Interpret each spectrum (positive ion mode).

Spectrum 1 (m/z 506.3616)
m/z 125.0004 : 2 (C2H6O4P+) / 163.0163 : 5 (C5H8O4P+) / 181.0269 : 2 (C5H10O5P+) / 184.0743 : 1 (C5H15NO4P+) / 311.2960 : 1 / 447.2895 : 17 (C23H44O6P+ (C3H9N lost)) / 448.2932 : 4 / 506.3625 : 100 (C26H53NO6P+ (precursor))
-> [M+H]+ of LPC O-18:2, C26H52NO6P; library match, given at the level the spectrum supports. Retention 9.1 min.

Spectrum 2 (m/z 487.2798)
m/z 146.9823 : 22 (C2H5NaO4P+) / 176.9931 : 1 / 341.3062 : 16 (C21H41O3+) / 443.2545 : 3 (C21H41NaO6P+ (C2H4O lost)) / 487.2807 : 100 (C23H45NaO7P+ (precursor))
-> Likely formula C23H45O7P ([M+Na]+, ion C23H45NaO7P+). Class: Glycerophospholipids. Estimated probability 0.90. Retention 9.1 min.
Candidates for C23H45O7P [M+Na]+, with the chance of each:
- CCCCCCCCCCCCCCCCCC(=O)OCC(O)COP1(=O)OCCO1 (in silico) 19%
- other 81%

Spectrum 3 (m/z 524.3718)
m/z 104.1071 : 47 (C5H14NO+) / 184.0739 : 100 (C5H15NO4P+) / 258.1109 : 3 / 341.3061 : 3 / 506.3619 : 13 (C26H53NO6P+ (H2O lost)) / 524.3724 : 28 (C26H55NO7P+ (precursor))
-> Level 3: LPC 18:0 | C26H54NO7P | [M+H]+. Branching and the place of the chain on the backbone are not determined. Retention 9.2 min.

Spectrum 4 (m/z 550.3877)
m/z 104.1071 : 46 (C5H14NO+) / 184.0739 : 100 (C5H15NO4P+) / 258.1110 : 3 / 367.3219 : 3 / 532.3776 : 12 (C28H55NO6P+ (H2O lost)) / 550.3882 : 26 (C28H57NO7P+ (precursor))
-> Level 3: LPC 20:1 | C28H56NO7P | [M+H]+. The chain is known only by its carbons and double bonds. Retention 9.3 min.

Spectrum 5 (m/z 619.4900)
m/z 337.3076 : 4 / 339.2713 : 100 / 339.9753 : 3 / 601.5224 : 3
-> Unassigned. Retention 9.8 min.

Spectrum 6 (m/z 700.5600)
m/z 97.1012 : 7 (C7H13+) / 111.1170 : 5 (C8H15+) / 117.0913 : 11 (C6H13O2+) / 131.0706 : 4 (C6H11O3+) / 133.0863 : 100 (C6H13O3+) / 135.1021 : 2 / 175.0972 : 3 / 177.1127 : 38 (C8H17O4+) / 221.1388 : 7 (C10H21O5+) / 269.2847 : 3 / 313.3110 : 7 (C20H41O2+) / 357.3372 : 3 / 459.2816 : 3 / 683.5332 : 3
-> Likely formula C36H74O11 ([M+NH4]+, ion C36H78NO11+). Class: Organooxygen compounds. Estimated probability 0.99. Retention 10.0 min.
Candidates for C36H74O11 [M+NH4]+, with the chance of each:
- CCCCCCCCCCCCCCCCOCCOCCOCCOCCOCCOCCOCCOCCOCCOCCO 50%
- other 50%

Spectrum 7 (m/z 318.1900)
m/z 95.0854 : 7 (C7H11+) / 97.0648 : 41 (C6H9O+) / 99.0441 : 100 (C5H7O2+) / 101.0598 : 13 (C5H9O2+) / 109.0651 : 6 (C7H9O+) / 111.0445 : 4 (C6H7O2+) / 113.0597 : 12 (C6H9O2+) / 115.0755 : 35 (C6H11O2+) / 123.0806 : 8 (C8H11O+) / 125.0599 : 6 (C7H9O2+) / 141.0914 : 6 (C8H13O2+) / 145.0500 : 4 (C6H9O4+) / 157.0863 : 51 (C8H13O3+) / 318.1907 : 18 (C15H28NO6+ (precursor))
-> Likely formula C15H24O6 ([M+NH4]+, ion C15H28NO6+). Estimated probability 0.93. Retention 10.5 min.

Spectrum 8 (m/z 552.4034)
m/z 104.1071 : 45 (C5H14NO+) / 184.0739 : 100 (C5H15NO4P+) / 258.1108 : 3 / 369.3376 : 3 / 534.3937 : 12 (C28H57NO6P+ (H2O lost)) / 552.4039 : 27 (C28H59NO7P+ (precursor))
-> LPC 20:0, C28H58NO7P, [M+H]+; lysophosphatidylcholine by its class-specific fragments. Retention 11.1 min.

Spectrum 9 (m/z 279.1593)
m/z 95.0855 : 20 (C7H11+) / 109.1013 : 18 (C8H13+) / 121.1015 : 9 (C9H13+) / 123.1171 : 13 (C9H15+) / 135.1171 : 9 (C10H15+) / 137.0965 : 14 (C9H13O+) / 137.1329 : 11 (C10H17+) / 149.0237 : 16 (C8H5O3+) / 149.1328 : 8 (C11H17+) / 191.1050 : 13 / 261.1480 : 9 (C16H21O3+ (H2O lost)) / 261.1846 : 11 / 261.2221 : 14 / 279.1574 : 100 (C16H23O4+ (precursor))
-> Ion formula C16H23O4+; adduct and structure open. Estimated probability 1.00. Retention 11.8 min.
Candidates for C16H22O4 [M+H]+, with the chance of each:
- Dibutyl phthalate, CCCCOC(=O)c1ccccc1C(=O)OCCCC 12%
- other 88%

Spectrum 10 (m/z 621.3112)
m/z 159.0811 : 8 (C11H11O+) / 193.0420 : 7 / 213.1646 : 10 (C16H21+) / 215.1439 : 26 (C15H19O+) / 223.0528 : 34 (C11H12O3P+) / 243.1752 : 9 (C17H23O+) / 271.2066 : 49 (C19H27O+) / 279.1156 : 47 (C15H20O3P+) / 335.1784 : 32 (C19H28O3P+) / 433.1555 : 27 (C19H31O7P2+) / 453.1245 : 43 (C21H27O7P2+) / 509.1871 : 93 (C25H35O7P2+) / 565.2498 : 11 (C29H43O7P2+ (C4H8 lost)) / 621.3125 : 100 (C33H51O7P2+ (precursor))
-> Likely formula C33H50O7P2 ([M+H]+, ion C33H51O7P2+). Class: Benzene and substituted derivatives. Estimated probability 0.96. Retention 12.2 min.
Candidates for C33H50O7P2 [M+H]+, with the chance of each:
- CC(C)(C)c1ccc(OP2OCC3(CO2)COP(=O)(Oc2ccc(C(C)(C)C)cc2C(C)(C)C)OC3)c(C(C)(C)C)c1 30%
- CC(C)(C)c1ccc(OP2(=O)OCC3(CO2)COP(=O)(c2ccc(C(C)(C)C)cc2C(C)(C)C)OC3)c(C(C)(C)C)c1 (in silico) 4%
- other 66%

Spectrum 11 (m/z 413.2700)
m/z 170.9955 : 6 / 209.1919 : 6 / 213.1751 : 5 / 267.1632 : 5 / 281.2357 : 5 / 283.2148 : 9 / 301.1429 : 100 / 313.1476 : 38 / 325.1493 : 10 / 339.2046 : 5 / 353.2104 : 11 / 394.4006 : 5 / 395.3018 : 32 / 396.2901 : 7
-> No confident match or formula. Retention 13.4 min.

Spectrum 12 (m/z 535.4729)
m/z 93.0699 : 5 (C7H9+) / 95.0856 : 28 (C7H11+) / 97.1012 : 17 (C7H13+) / 107.0857 : 6 (C8H11+) / 109.1014 : 33 (C8H13+) / 111.1170 : 9 (C8H15+) / 121.1015 : 24 (C9H13+) / 123.1172 : 15 (C9H15+) / 135.1173 : 20 (C10H15+) / 149.1328 : 6 (C11H17+) / 191.1802 : 12 (C14H23+) / 209.1907 : 21 (C14H25O+) / 253.2534 : 10 (C17H33O+) / 535.4736 : 100 (C34H63O4+ (precursor))
-> Ion formula C34H63O4+; adduct and structure open. Class: Glycerolipids. Estimated probability 0.95. Retention 13.7 min.

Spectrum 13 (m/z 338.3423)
m/z 95.0856 : 16 (C7H11+) / 97.1012 : 25 (C7H13+) / 109.1014 : 14 (C8H13+) / 111.1170 : 17 (C8H15+) / 114.0916 : 17 (C6H12NO+) / 121.1016 : 13 (C9H13+) / 128.1074 : 15 (C7H14NO+) / 135.1173 : 20 (C10H15+) / 142.1231 : 11 (C8H16NO+) / 149.1330 : 17 (C11H17+) / 163.1488 : 11 (C12H19+) / 303.3057 : 42 (C22H39+ (H2O + NH3 lost)) / 321.3161 : 38 (C22H41O+ (NH3 lost)) / 338.3431 : 100 (C22H44NO+ (precursor))
-> Likely formula C22H43NO ([M+H]+, ion C22H44NO+). Estimated probability 0.97. Retention 13.9 min.

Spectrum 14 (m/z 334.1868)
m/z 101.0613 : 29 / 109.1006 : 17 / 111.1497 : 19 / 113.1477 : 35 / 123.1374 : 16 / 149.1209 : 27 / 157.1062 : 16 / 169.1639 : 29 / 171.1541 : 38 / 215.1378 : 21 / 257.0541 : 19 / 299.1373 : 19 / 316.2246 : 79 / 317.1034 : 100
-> No annotation. Retention 14.3 min.

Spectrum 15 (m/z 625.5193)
m/z 91.0542 : 21 (C7H7+) / 93.0699 : 17 (C7H9+) / 95.0855 : 35 (C7H11+) / 97.1012 : 13 (C7H13+) / 105.0699 : 20 (C8H9+) / 109.1014 : 22 (C8H13+) / 119.0857 : 26 (C9H11+) / 121.1014 : 25 (C9H13+) / 133.1015 : 20 (C10H13+) / 135.1172 : 20 (C10H15+) / 203.1800 : 21 (C15H23+) / 265.2534 : 15 (C18H33O+) / 339.2900 : 100 (C21H39O3+) / 625.5208 : 46 (C41H69O4+ (precursor))
-> Likely formula C41H70O5 ([M+H-H2O]+, ion C41H69O4+). Class: Glycerolipids. Estimated probability 0.98. Retention 15.2 min.

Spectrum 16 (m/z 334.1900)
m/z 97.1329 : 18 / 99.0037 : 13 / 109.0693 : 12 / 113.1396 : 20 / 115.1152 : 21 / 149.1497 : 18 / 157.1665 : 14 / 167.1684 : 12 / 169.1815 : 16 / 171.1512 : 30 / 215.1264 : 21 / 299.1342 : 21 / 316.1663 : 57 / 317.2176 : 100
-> Unknown. Retention 15.4 min.

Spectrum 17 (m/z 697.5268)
m/z 146.9823 : 17 (C2H5NaO4P+) / 474.4684 : 3 / 492.4792 : 3 / 514.4607 : 100 / 515.4642 : 17 / 638.4542 : 37 (C34H66NNaO6P+ (C3H9N lost)) / 639.4575 : 7 / 697.5283 : 2 (C37H75N2NaO6P+ (precursor))
-> [M+Na]+ of SM 32:1;O2, C37H75N2O6P. Estimated probability 0.97. Retention 15.9 min.

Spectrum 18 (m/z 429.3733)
m/z 149.0964 : 6 (C10H13O+) / 163.1122 : 18 (C11H15O+) / 165.0914 : 100 (C10H13O2+) / 175.1120 : 5 (C12H15O+) / 177.0914 : 9 (C11H13O2+) / 191.1071 : 11 (C12H15O2+) / 205.1228 : 14 (C13H17O2+) / 219.1384 : 11 (C14H19O2+) / 233.1542 : 6 (C15H21O2+) / 247.1701 : 4 (C16H23O2+) / 289.2166 : 4 (C19H29O2+) / 303.2328 : 4 (C20H31O2+) / 401.3426 : 6 (C27H45O2+ (C2H4 lost)) / 429.3738 : 54 (C29H49O2+ (precursor))
-> Ion formula C29H49O2+; adduct and structure open. Class: Prenol lipids. Estimated probability 0.98. Retention 16.0 min.

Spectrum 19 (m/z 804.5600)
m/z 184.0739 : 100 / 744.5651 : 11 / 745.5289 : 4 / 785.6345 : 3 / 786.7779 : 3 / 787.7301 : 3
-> Unknown. Retention 16.5 min.

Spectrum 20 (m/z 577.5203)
m/z 95.0856 : 34 (C7H11+) / 97.1012 : 15 (C7H13+) / 109.1014 : 24 (C8H13+) / 111.1170 : 8 (C8H15+) / 121.1015 : 13 (C9H13+) / 123.1171 : 13 (C9H15+) / 135.1172 : 14 (C10H15+) / 137.1330 : 6 (C10H17+) / 149.1330 : 7 (C11H17+) / 165.1643 : 4 (C12H21+) / 239.2378 : 12 (C16H31O+) / 247.2427 : 7 (C18H31+) / 265.2534 : 18 (C18H33O+) / 577.5207 : 100 (C37H69O4+ (precursor))
-> Ion formula C37H69O4+; adduct and structure open. Class: Glycerolipids. Estimated probability 1.00. Retention 16.6 min.

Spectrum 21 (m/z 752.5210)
m/z 146.9823 : 93 (C2H5NaO4P+) / 184.0740 : 2 / 211.2063 : 2 / 263.2379 : 2 / 465.2393 : 6 (C23H39NaO6P+) / 547.4741 : 50 (C35H63O4+) / 548.4769 : 2 / 569.4557 : 100 / 570.4583 : 5 / 693.4489 : 28 (C37H67NaO8P+ (C3H9N lost)) / 752.5221 : 11 (C40H76NNaO8P+ (precursor))
-> Likely formula C40H76NO8P ([M+Na]+, ion C40H76NNaO8P+). Class: Glycerophospholipids. Estimated probability 0.99. Retention 16.8 min.

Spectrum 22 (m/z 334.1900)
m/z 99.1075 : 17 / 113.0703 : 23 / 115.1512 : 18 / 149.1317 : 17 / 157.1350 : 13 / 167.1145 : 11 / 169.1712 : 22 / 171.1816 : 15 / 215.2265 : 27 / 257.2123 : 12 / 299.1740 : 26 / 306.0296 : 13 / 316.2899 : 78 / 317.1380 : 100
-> Unassigned. Retention 16.9 min.

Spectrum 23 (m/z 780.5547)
m/z 184.0733 : 100 (C5H15NO4P+) / 595.5081 : 2 / 596.5186 : 11 / 597.4854 : 4 (C32H70O7P+) / 719.5886 : 9 / 720.5542 : 85 / 721.5156 : 26 (C42H74O7P+ (C2H5NO lost))
-> Level 3: PC 36:5 | C44H78NO8P | [M+H]+. Retention 17.1 min.

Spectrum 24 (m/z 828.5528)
m/z 146.9823 : 48 (C2H5NaO4P+) / 184.0739 : 2 / 337.2750 : 8 (C21H37O3+) / 465.2393 : 2 / 489.2390 : 5 / 623.5058 : 14 (C41H67O4+) / 645.4871 : 100 / 646.4935 : 4 / 769.4810 : 9 (C43H71NaO8P+ (C3H9N lost)) / 828.5544 : 2 (C46H80NNaO8P+ (precursor))
-> Likely formula C46H80NO8P ([M+Na]+, ion C46H80NNaO8P+). Estimated probability 0.99. Retention 17.3 min.

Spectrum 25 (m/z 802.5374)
m/z 146.9823 : 38 (C2H5NaO4P+) / 313.2748 : 7 (C19H37O3+) / 487.2238 : 4 (C25H37NaO6P+) / 597.4897 : 15 (C39H65O4+) / 619.4717 : 100 / 743.4642 : 16 (C41H69NaO8P+ (C3H9N lost)) / 802.5388 : 4 (C44H78NNaO8P+ (precursor))
-> Likely formula C44H78NO8P ([M+Na]+, ion C44H78NNaO8P+). Class: Glycerophospholipids. Estimated probability 0.99. Retention 17.4 min.

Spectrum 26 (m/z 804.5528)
m/z 95.0854 : 2 / 146.9822 : 89 (C2H5NaO4P+) / 184.0737 : 5 / 263.2376 : 3 / 465.2387 : 8 (C23H39NaO6P+) / 502.3309 : 2 / 599.5050 : 43 (C39H67O4+) / 621.4868 : 100 / 745.4801 : 16 (C41H71NaO8P+ (C3H9N lost)) / 804.5527 : 5 (C44H80NNaO8P+ (precursor))
-> Likely formula C44H80NO8P ([M+Na]+, ion C44H80NNaO8P+). Class: Glycerophospholipids. Estimated probability 0.94. Retention 17.7 min.

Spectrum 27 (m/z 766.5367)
m/z 95.0856 : 2 / 146.9822 : 100 (C2H5NaO4P+) / 184.0739 : 5 / 225.2222 : 2 / 263.2379 : 2 / 427.2230 : 2 / 465.2389 : 7 (C23H39NaO6P+) / 561.4894 : 54 (C36H65O4+) / 583.4713 : 95 / 707.4645 : 23 (C38H69NaO8P+ (C3H9N lost)) / 766.5370 : 7 (C41H78NNaO8P+ (precursor))
-> Likely formula C41H78NO8P ([M+Na]+, ion C41H78NNaO8P+). Estimated probability 0.99. Retention 17.9 min.

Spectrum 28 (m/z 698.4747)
m/z 120.9664 : 50 / 145.9982 : 5 (C2H6NNaO3P+) / 164.0089 : 94 (C2H8NNaO4P+) / 209.1907 : 4 / 253.2535 : 2 / 385.1763 : 10 (C17H31NaO6P+) / 429.2389 : 4 (C20H39NaO6P+) / 447.2498 : 4 / 535.4734 : 100 (C34H63O4+) / 557.4553 : 98 (C34H62NaO4+) / 575.4655 : 3 / 655.4333 : 25 (C34H65NaO8P+ (C2H5N lost)) / 698.4763 : 6 (C36H70NNaO8P+ (precursor))
-> Likely formula C36H70NO8P ([M+Na]+, ion C36H70NNaO8P+). Class: Glycerophospholipids. Estimated probability 0.99. Retention 18.1 min.

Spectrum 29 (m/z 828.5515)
m/z 146.9823 : 32 (C2H5NaO4P+) / 441.2391 : 2 / 513.2395 : 4 (C27H39NaO6P+) / 623.5056 : 19 (C41H67O4+) / 645.4869 : 100 / 769.4807 : 15 (C43H71NaO8P+ (C3H9N lost)) / 828.5554 : 2 (C46H80NNaO8P+ (precursor))
-> Likely formula C46H80NO8P ([M+Na]+, ion C46H80NNaO8P+). Class: Glycerophospholipids. Estimated probability 0.98. Retention 18.3 min.

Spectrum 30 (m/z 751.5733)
m/z 146.9823 : 13 (C2H5NaO4P+) / 528.5153 : 3 / 546.5265 : 3 / 568.5082 : 100 / 569.5110 : 8 / 692.5005 : 31 (C38H72NNaO6P+ (C3H9N lost)) / 693.5071 : 3 / 751.5756 : 2 (C41H81N2NaO6P+ (precursor))
-> Likely formula C41H81N2O6P ([M+Na]+, ion C41H81N2NaO6P+). Class: Sphingolipids. Estimated probability 0.95. Retention 18.6 min.

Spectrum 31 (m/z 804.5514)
m/z 146.9822 : 40 (C2H5NaO4P+) / 313.2748 : 7 (C19H37O3+) / 489.2390 : 5 (C25H39NaO6P+) / 599.5056 : 15 (C39H67O4+) / 621.4872 : 100 / 622.4896 : 2 / 745.4803 : 18 (C41H71NaO8P+ (C3H9N lost)) / 804.5536 : 5 (C44H80NNaO8P+ (precursor))
-> Likely formula C44H80NO8P ([M+Na]+, ion C44H80NNaO8P+). Class: Glycerophospholipids. Estimated probability 0.95. Retention 18.7 min.

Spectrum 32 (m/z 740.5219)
m/z 91.0542 : 8 (C7H7+) / 93.0699 : 5 (C7H9+) / 95.0855 : 17 (C7H11+) / 105.0699 : 8 (C8H9+) / 109.1013 : 9 (C8H13+) / 119.0857 : 13 (C9H11+) / 123.1172 : 6 (C9H15+) / 133.1015 : 11 (C10H13+) / 203.1800 : 17 (C15H23+) / 239.2377 : 10 (C16H31O+) / 313.2747 : 100 (C19H37O3+) / 330.2801 : 12 (C22H36NO+) / 367.2851 : 9 (C22H39O4+) / 599.5053 : 97 (C39H67O4+)
-> PE 36:4, C41H74NO8P, [M+H]+; phosphatidylethanolamine by its class-specific fragments. Sum composition; the individual chains are not resolved. Retention 19.2 min.

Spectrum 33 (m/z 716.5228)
m/z 95.0855 : 12 (C7H11+) / 97.1012 : 3 / 109.1013 : 9 (C8H13+) / 123.1171 : 7 (C9H15+) / 137.1329 : 3 / 146.9822 : 8 / 184.0738 : 52 (C5H15NO4P+) / 239.2375 : 7 (C16H31O+) / 263.2375 : 8 (C18H31O+) / 306.2801 : 6 (C20H36NO+) / 313.2746 : 4 (C19H37O3+) / 337.2749 : 4 / 570.5494 : 3 / 575.5046 : 100 (C37H67O4+)
-> Ion formula C39H75NO8P+; adduct and structure open. Class: Glycerophospholipids. Estimated probability 1.00. Retention 19.4 min.

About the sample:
Species: Homo sapiens
MS platform: LTQ Velos ETD
Method: LC-MS/MS lipidomics, positive mode
Material: blood plasma
Dataset: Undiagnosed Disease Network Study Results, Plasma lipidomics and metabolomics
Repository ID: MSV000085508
